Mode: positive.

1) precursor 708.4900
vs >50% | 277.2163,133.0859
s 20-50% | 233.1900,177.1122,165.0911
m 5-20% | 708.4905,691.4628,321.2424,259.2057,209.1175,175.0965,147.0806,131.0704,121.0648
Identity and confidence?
Likely formula C36H66O12 ([M+NH4]+, ion C36H70NO12+). Retention 5.6 min.
Fragment ions: 121.0648 C8H9O+ | 131.0704 C6H11O3+ | 133.0859 C6H13O3+ | 147.0806 C10H11O+ | 165.0911 C10H13O2+ | 175.0965 C8H15O4+ | 177.1122 C8H17O4+ | 209.1175 C12H17O3+ | 233.1900 C16H25O+ | 259.2057 C18H27O+ | 277.2163 C18H29O2+ | 321.2424 C20H33O3+ | 691.4628 C36H67O12+ (loss of NH3) | 708.4905 C36H70NO12+ precursor
Ranked candidates for C36H66O12 [M+NH4]+: Octoxynol-11, CC(C)(C)CC(C)(C)c1ccc(OCCOCCOCCOCCOCCOCCOCCOCCOCCOCCOCCO)cc1, p=44% | CCCCCCCCc1ccc(OCCOCCOCCOCCOCCOCCOCCOCCOCCOCCOCCO)cc1, p=20% | something else, p=36%

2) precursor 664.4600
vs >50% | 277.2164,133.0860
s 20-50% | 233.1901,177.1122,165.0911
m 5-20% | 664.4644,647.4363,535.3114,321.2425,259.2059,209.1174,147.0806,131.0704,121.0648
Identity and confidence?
Likely formula C34H62O11 ([M+NH4]+, ion C34H66NO11+). Class: Benzene and substituted derivatives. Retention 5.7 min.
Fragment ions: 121.0648 C8H9O+ | 131.0704 C6H11O3+ | 133.0860 C6H13O3+ | 147.0806 C10H11O+ | 165.0911 C10H13O2+ | 177.1122 C8H17O4+ | 209.1174 C12H17O3+ | 233.1901 C16H25O+ | 259.2059 C18H27O+ | 277.2164 C18H29O2+ | 321.2425 C20H33O3+ | 535.3114 C26H47O11+ | 647.4363 C34H63O11+ (loss of NH3) | 664.4644 C34H66NO11+ precursor
Ranked candidates for C34H62O11 [M+NH4]+: Oxtoxynol-10, CC(C)(C)CC(C)(C)c1ccc(OCCOCCOCCOCCOCCOCCOCCOCCOCCOCCO)cc1, p=47% | CCCCCCCCc1ccc(OCCOCCOCCOCCOCCOCCOCCOCCOCCOCCO)cc1, p=9% | CCCCCC(C)(C)c1ccc(OCCOCCOCCOCCOCCOCCOCCOCCOCCOCCO)cc1, p=3% | something else, p=41%

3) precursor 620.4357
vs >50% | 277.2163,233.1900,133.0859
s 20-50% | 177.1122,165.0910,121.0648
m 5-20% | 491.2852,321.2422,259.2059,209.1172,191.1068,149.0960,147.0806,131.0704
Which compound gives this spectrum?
Likely formula C32H58O10 ([M+NH4]+, ion C32H62NO10+). Class: Benzene and substituted derivatives. Retention 5.7 min.
Fragment ions: 121.0648 C8H9O+ | 131.0704 C6H11O3+ | 133.0859 C6H13O3+ | 147.0806 C10H11O+ | 149.0960 C10H13O+ | 165.0910 C10H13O2+ | 177.1122 C8H17O4+ | 191.1068 C12H15O2+ | 209.1172 C12H17O3+ | 233.1900 C16H25O+ | 259.2059 C18H27O+ | 277.2163 C18H29O2+ | 321.2422 C20H33O3+ | 491.2852 C24H43O10+
Ranked candidates for C32H58O10 [M+NH4]+: Igepal CA, CC(C)(C)CC(C)(C)c1ccc(OCCOCCOCCOCCOCCOCCOCCOCCOCCO)cc1, p=44% | CCCCCCCCc1ccc(OCCOCCOCCOCCOCCOCCOCCOCCOCCO)cc1, p=14% | something else, p=42%

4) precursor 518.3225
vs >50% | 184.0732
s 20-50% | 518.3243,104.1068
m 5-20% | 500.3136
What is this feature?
[M+H]+ of LPC 18:3, C26H48NO7P (rule-based lipid annotation). Retention 6.1 min.
Fragment ions: 104.1068 C5H14NO+ | 184.0732 C5H15NO4P+ | 500.3136 C26H47NO6P+ (loss of H2O) | 518.3243 C26H49NO7P+ precursor

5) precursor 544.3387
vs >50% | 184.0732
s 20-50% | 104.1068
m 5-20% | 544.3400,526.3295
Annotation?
[M+H]+ of LPC 20:4, C28H50NO7P (rule-based lipid annotation). Retention 6.7 min.
Fragment ions: 104.1068 C5H14NO+ | 184.0732 C5H15NO4P+ | 526.3295 C28H49NO6P+ (loss of H2O) | 544.3400 C28H51NO7P+ precursor

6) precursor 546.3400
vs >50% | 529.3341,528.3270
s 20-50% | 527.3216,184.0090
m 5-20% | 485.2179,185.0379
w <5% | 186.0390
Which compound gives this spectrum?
Not annotated. Retention 6.8 min.

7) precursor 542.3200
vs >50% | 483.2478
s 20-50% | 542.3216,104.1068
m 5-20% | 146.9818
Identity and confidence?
Likely formula C26H50NO7P ([M+Na]+, ion C26H50NNaO7P+). Class: Glycerophospholipids. Retention 6.8 min.
Fragment ions: 104.1068 C5H14NO+ | 146.9818 C2H5NaO4P+ | 483.2478 C23H41NaO7P+ (loss of C3H9N) | 542.3216 C26H50NNaO7P+ precursor

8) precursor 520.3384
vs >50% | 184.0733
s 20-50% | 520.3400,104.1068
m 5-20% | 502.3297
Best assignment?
Fragments are those of a lysophosphatidylcholine. Mass fits LPC 18:2, C26H50NO7P, as [M+H]+. Retention 6.9 min.
Fragment ions: 104.1068 C5H14NO+ | 184.0733 C5H15NO4P+ | 502.3297 C26H49NO6P+ (loss of H2O) | 520.3400 C26H51NO7P+ precursor

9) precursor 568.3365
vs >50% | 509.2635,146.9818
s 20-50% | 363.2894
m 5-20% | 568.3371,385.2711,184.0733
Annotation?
Lipid LPC 20:3 (C28H52NO7P, [M+Na]+); chains and positions are not fixed. Retention 7.0 min.
Fragment ions: 146.9818 C2H5NaO4P+ | 363.2894 C23H39O3+ | 509.2635 C25H43NaO7P+ (loss of C3H9N) | 568.3371 C28H52NNaO7P+ precursor

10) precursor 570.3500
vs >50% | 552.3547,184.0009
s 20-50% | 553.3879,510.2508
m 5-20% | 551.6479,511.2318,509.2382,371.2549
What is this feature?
Unassigned. Retention 7.1 min.

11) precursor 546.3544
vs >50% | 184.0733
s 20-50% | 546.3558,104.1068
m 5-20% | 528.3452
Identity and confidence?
Lipid: LPC 20:3 (C28H52NO7P, [M+H]+). Double-bond position and branching are not determined. Retention 7.3 min.
Fragment ions: 104.1068 C5H14NO+ | 184.0733 C5H15NO4P+ | 528.3452 C28H51NO6P+ (loss of H2O) | 546.3558 C28H53NO7P+ precursor

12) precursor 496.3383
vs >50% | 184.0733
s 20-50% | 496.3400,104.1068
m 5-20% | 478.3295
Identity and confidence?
lysophosphatidylcholine; LPC 16:0; C24H50NO7P; [M+H]+. The spectrum gives chain length, not branching or attachment site. Retention 7.5 min.
Fragment ions: 104.1068 C5H14NO+ | 184.0733 C5H15NO4P+ | 478.3295 C24H49NO6P+ (loss of H2O) | 496.3400 C24H51NO7P+ precursor

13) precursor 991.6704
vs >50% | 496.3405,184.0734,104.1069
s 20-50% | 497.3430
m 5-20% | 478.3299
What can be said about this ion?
Ion formula C48H101N2O14P2+; adduct and structure open. Class: Glycerophospholipids. Retention 7.5 min.
Fragment ions: 104.1069 C5H14NO+ | 184.0734 C5H15NO4P+

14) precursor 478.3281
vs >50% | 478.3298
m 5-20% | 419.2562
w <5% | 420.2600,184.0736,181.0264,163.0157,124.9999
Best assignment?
Ion formula C24H49NO6P+; adduct and structure open. Class: Glycerophospholipids. Retention 7.5 min.
Fragment ions: 124.9999 C2H6O4P+ | 163.0157 C5H8O4P+ | 181.0264 C5H10O5P+ | 184.0736 C5H15NO4P+ | 419.2562 C21H40O6P+ (loss of C3H9N) | 478.3298 C24H49NO6P+ precursor

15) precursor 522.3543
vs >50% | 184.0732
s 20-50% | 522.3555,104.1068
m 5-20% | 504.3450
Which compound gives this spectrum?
Level 3: LPC 18:1 | C26H52NO7P | [M+H]+. Retention 7.7 min.
Fragment ions: 104.1068 C5H14NO+ | 184.0732 C5H15NO4P+ | 504.3450 C26H51NO6P+ (loss of H2O) | 522.3555 C26H53NO7P+ precursor

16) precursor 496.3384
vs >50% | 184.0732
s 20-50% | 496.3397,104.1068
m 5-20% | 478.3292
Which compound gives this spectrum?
Lipid: LPC 16:0 (C24H50NO7P, [M+H]+). Retention 8.4 min.
Fragment ions: 104.1068 C5H14NO+ | 184.0732 C5H15NO4P+ | 478.3292 C24H49NO6P+ (loss of H2O) | 496.3397 C24H51NO7P+ precursor

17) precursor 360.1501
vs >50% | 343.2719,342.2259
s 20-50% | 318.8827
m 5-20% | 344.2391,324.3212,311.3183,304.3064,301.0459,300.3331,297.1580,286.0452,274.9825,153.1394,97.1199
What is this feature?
Unassigned. Retention 8.4 min.

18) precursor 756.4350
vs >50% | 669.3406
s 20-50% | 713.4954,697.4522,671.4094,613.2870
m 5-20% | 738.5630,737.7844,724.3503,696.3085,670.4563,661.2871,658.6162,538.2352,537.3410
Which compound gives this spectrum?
No annotation. Retention 8.9 min.

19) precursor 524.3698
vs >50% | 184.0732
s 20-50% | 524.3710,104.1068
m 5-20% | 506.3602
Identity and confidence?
LPC 18:0, C26H54NO7P, [M+H]+; lysophosphatidylcholine by its class-specific fragments. Retention 9.0 min.
Fragment ions: 104.1068 C5H14NO+ | 184.0732 C5H15NO4P+ | 506.3602 C26H53NO6P+ (loss of H2O) | 524.3710 C26H55NO7P+ precursor

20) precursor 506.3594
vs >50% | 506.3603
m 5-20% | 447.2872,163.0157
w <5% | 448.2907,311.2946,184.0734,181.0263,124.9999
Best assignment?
C26H52NO6P, seen as [M+H]+: LPC O-18:2. Belongs to ether lysophosphatidylcholine. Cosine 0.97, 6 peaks. Retention 9.1 min.
Fragment ions: 124.9999 C2H6O4P+ | 163.0157 C5H8O4P+ | 181.0263 C5H10O5P+ | 184.0734 C5H15NO4P+ | 447.2872 C23H44O6P+ (loss of C3H9N) | 506.3603 C26H53NO6P+ precursor

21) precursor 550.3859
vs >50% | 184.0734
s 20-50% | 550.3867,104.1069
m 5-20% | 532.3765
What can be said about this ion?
lysophosphatidylcholine; LPC 20:1; C28H56NO7P; [M+H]+. Retention 9.3 min.
Fragment ions: 104.1069 C5H14NO+ | 184.0734 C5H15NO4P+ | 532.3765 C28H55NO6P+ (loss of H2O) | 550.3867 C28H57NO7P+ precursor

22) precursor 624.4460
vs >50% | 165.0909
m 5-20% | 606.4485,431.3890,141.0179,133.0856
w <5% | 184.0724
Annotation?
Likely formula C35H58O8 ([M+NH4]+, ion C35H62NO8+). Class: Prenol lipids. Retention 9.8 min.
Fragment ions: 141.0179 C6H5O4+ | 165.0909 C10H13O2+ | 431.3890 C29H51O2+
Ranked candidates for C35H58O8 [M+NH4]+: Cc1c(C)c2c(c(C)c1OC1OC(C(=O)O)C(O)C(O)C1O)CCC(C)(CCCC(C)CCCC(C)CCCC(C)C)O2 (in silico), p=21% | something else, p=79%

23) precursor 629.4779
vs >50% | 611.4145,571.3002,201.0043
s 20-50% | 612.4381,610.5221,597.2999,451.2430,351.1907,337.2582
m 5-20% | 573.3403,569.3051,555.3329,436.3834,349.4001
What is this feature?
No confident match or formula. Retention 10.7 min.

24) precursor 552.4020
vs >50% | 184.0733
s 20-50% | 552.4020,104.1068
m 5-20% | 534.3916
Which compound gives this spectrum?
LPC 20:0, C28H58NO7P, [M+H]+; lysophosphatidylcholine by its class-specific fragments. Branching and the place of the chain on the backbone are not determined. Retention 11.0 min.
Fragment ions: 104.1068 C5H14NO+ | 184.0733 C5H15NO4P+ | 534.3916 C28H57NO6P+ (loss of H2O) | 552.4020 C28H59NO7P+ precursor

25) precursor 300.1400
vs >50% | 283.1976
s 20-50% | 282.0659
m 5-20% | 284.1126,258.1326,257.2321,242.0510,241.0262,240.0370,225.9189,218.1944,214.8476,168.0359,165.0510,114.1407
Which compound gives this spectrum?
Not annotated. Retention 11.1 min.

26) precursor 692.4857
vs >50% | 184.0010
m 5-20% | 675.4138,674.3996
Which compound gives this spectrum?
Not annotated. Retention 11.2 min.

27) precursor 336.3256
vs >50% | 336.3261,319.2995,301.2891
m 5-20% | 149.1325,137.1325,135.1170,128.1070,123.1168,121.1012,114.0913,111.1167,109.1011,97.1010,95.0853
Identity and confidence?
Ion formula C22H42NO+; adduct and structure open. Retention 11.9 min.
Fragment ions: 95.0853 C7H11+ | 97.1010 C7H13+ | 109.1011 C8H13+ | 111.1167 C8H15+ | 114.0913 C6H12NO+ | 121.1012 C9H13+ | 123.1168 C9H15+ | 128.1070 C7H14NO+ | 135.1170 C10H15+ | 137.1325 C10H17+ | 149.1325 C11H17+ | 301.2891 C22H37+ (loss of H2O + NH3) | 319.2995 C22H39O+ (loss of NH3) | 336.3261 C22H42NO+ precursor

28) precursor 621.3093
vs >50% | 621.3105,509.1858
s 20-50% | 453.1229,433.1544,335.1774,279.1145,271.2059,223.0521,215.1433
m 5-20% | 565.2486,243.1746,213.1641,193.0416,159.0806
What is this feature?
Likely formula C33H50O7P2 ([M+H]+, ion C33H51O7P2+). Class: Benzene and substituted derivatives. Retention 12.0 min.
Fragment ions: 159.0806 C11H11O+ | 213.1641 C16H21+ | 215.1433 C15H19O+ | 223.0521 C11H12O3P+ | 243.1746 C17H23O+ | 271.2059 C19H27O+ | 279.1145 C15H20O3P+ | 335.1774 C19H28O3P+ | 433.1544 C19H31O7P2+ | 453.1229 C21H27O7P2+ | 509.1858 C25H35O7P2+ | 565.2486 C29H43O7P2+ (loss of C4H8) | 621.3105 C33H51O7P2+ precursor
Ranked candidates for C33H50O7P2 [M+H]+: CC(C)(C)c1ccc(OP2OCC3(CO2)COP(=O)(Oc2ccc(C(C)(C)C)cc2C(C)(C)C)OC3)c(C(C)(C)C)c1, p=30% | CC(C)(C)c1ccc(OP2(=O)OCC3(CO2)COP(=O)(c2ccc(C(C)(C)C)cc2C(C)(C)C)OC3)c(C(C)(C)C)c1 (in silico), p=4% | something else, p=66%

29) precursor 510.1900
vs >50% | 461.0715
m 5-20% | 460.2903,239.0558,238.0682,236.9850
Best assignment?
No confident match or formula. Retention 12.2 min.

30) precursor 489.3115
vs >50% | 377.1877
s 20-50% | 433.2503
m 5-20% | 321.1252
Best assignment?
Likely formula C29H45O4P ([M+H]+, ion C29H46O4P+). Retention 12.7 min.
Fragment ions: 321.1252 C17H22O4P+ | 377.1877 C21H30O4P+ | 433.2503 C25H38O4P+ (loss of C4H8)
Ranked candidates for C29H45O4P [M+H]+: bis(2,4-ditert-butylphenyl) methyl phosphate, COP(=O)(Oc1ccc(C(C)(C)C)cc1C(C)(C)C)Oc1ccc(C(C)(C)C)cc1C(C)(C)C, p=37% | something else, p=63%

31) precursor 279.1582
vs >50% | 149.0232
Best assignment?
Likely formula C16H22O4 ([M+H]+, ion C16H23O4+). Class: Benzene and substituted derivatives. Retention 13.8 min.
Fragment ions: 149.0232 C8H5O3+
Ranked candidates for C16H22O4 [M+H]+: Dibutyl phthalate, CCCCOC(=O)c1ccccc1C(=O)OCCCC, p=30% | Diisobutyl phthalate, CC(C)COC(=O)c1ccccc1C(=O)OCC(C)C, p=6% | Octyl hydrogen phthalate, CCCCCCCCOC(=O)c1ccccc1C(=O)O, p=5% | something else, p=59%

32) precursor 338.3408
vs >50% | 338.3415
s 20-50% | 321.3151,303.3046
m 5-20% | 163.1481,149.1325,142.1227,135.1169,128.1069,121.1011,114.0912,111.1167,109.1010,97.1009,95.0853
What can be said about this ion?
Lipid FA 22:1 amide (C22H43NO, [M+H]+), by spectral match. The chain is known only by its carbons and double bonds. Class: fatty acid amide. Retention 13.8 min.
Fragment ions: 97.1009 C7H13+ | 109.1010 C8H13+ | 111.1167 C8H15+ | 114.0912 C6H12NO+ | 121.1011 C9H13+ | 128.1069 C7H14NO+ | 135.1169 C10H15+ | 142.1227 C8H16NO+ | 149.1325 C11H17+ | 163.1481 C12H19+ | 303.3046 C22H39+ (loss of H2O + NH3) | 321.3151 C22H41O+ (loss of NH3) | 338.3415 C22H44NO+ precursor

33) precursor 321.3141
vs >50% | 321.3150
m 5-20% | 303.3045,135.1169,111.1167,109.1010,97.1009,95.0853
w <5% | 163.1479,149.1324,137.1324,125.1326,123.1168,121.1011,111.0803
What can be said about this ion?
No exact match. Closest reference: Lactobacillic acid, CCCCCCC1CC1CCCCCCCCCC(=O)O ([M+H-H2O]+ 279.2682), shifted by +42.0470 (+C3H6). Ion formula C22H41O+. Retention 13.9 min.
Fragment ions: 95.0853 C7H11+ | 97.1009 C7H13+ | 109.1010 C8H13+ | 111.0803 C7H11O+ | 111.1167 C8H15+ | 121.1011 C9H13+ | 123.1168 C9H15+ | 125.1326 C9H17+ | 135.1169 C10H15+ | 137.1324 C10H17+ | 149.1324 C11H17+ | 163.1479 C12H19+ | 303.3045 C22H39+ (loss of H2O) | 321.3150 C22H41O+ precursor

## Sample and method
Species: Homo sapiens
Instrument: LTQ Velos ETD
Preparation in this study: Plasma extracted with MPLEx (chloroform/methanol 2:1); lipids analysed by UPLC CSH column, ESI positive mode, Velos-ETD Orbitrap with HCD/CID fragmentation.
Sample: method: LC-MS/MS lipidomics, positive mode; material: blood plasma; clinical group: undiagnosed disease network participant (proband or relative)
Data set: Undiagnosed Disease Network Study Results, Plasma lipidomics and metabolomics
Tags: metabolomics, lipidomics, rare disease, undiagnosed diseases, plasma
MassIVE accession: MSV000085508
